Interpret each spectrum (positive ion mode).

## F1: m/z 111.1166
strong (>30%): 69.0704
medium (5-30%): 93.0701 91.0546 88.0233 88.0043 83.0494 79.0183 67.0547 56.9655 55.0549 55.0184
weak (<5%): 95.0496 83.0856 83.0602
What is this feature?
The ion is C8H15+. Possibly formed in the source. Confidence 1.00. Observed at 4.7 min.
Peak formulas, by exact mass: 83.0856 = C6H11+ (loss of C2H4); 69.0704 = C5H9+ (loss of C3H6); 67.0547 = C5H7+ (loss of C3H8); 55.0549 = C4H7+ (loss of C4H8)

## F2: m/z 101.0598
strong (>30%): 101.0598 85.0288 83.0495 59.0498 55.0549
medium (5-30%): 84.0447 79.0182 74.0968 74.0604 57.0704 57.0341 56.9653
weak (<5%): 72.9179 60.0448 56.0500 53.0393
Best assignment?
Likely formula C5H8O2 ([M+H]+, ion C5H9O2+). Confidence 0.99. Observed at 4.8 min.
Peak formulas, by exact mass: 101.0598 = precursor; 85.0288 = C4H5O2+ (loss of CH4); 83.0495 = C5H7O+ (loss of H2O); 59.0498 = C3H7O+ (loss of C2H2O); 57.0704 = C4H9+ (loss of CO2); 57.0341 = C3H5O+ (loss of C2H4O); 55.0549 = C4H7+ (loss of CH2O2); 53.0393 = C4H5+ (loss of CH4O2)
Candidates for C5H8O2 [M+H]+, with the chance of each: 19% Acetylacetone, CC(=O)CC(C)=O; 10% 4-Oxopentanal, CC(=O)CCC=O; 9% Glutaraldehyde, O=CCCCC=O; 62% not listed

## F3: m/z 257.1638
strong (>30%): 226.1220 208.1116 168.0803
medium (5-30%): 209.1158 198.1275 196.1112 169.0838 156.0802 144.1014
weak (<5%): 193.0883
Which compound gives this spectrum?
Chanoclavine-I, C16H20N2O, [M+H]+, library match (level 2). SMILES c1[nH]c2cccc3c2c1CC(NC)C3C=C(C)CO. Observed at 4.8 min.
Peak formulas, by exact mass: 226.1220 = C15H16NO+ (loss of CH5N); 208.1116 = C15H14N+ (loss of CH7NO); 198.1275 = C14H16N+ (loss of C2H5NO); 196.1112 = C14H14N+ (loss of C2H7NO); 168.0803 = C12H10N+ (loss of C4H11NO); 156.0802 = C11H10N+

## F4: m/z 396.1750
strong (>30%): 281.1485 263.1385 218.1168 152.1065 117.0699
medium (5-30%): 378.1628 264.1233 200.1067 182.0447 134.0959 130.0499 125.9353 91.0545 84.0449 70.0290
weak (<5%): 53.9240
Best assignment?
Likely formula C18H25N3O7 ([M+H]+, ion C18H26N3O7+). Confidence 0.92. Observed at 4.7 min.
Peak formulas, by exact mass: 281.1485 = C14H21N2O4+; 264.1233 = C14H18NO4+; 263.1385 = C14H19N2O3+; 218.1168 = C13H16NO2+; 200.1067 = C13H14NO+; 182.0447 = C8H8NO4+; 152.1065 = C9H14NO+; 134.0959 = C9H12N+; 130.0499 = C5H8NO3+; 117.0699 = C9H9+; 91.0545 = C7H7+; 84.0449 = C4H6NO+; 70.0290 = C3H4NO+

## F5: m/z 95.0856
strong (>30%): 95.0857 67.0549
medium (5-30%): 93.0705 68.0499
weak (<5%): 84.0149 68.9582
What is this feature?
The ion is C7H11+. Confidence 0.99. Observed at 4.8 min.
Peak formulas, by exact mass: 95.0857 = precursor; 67.0549 = C5H7+ (loss of C2H4)

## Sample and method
Organisms in the study include: Bacteria, Fungi
MS platform: Q Exactive Plus
Preparation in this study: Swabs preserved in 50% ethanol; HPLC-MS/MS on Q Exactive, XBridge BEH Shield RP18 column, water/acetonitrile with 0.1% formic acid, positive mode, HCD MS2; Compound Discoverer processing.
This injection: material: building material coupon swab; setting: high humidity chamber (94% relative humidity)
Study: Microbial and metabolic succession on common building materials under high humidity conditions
Tags: metabolomics, built environment
Repository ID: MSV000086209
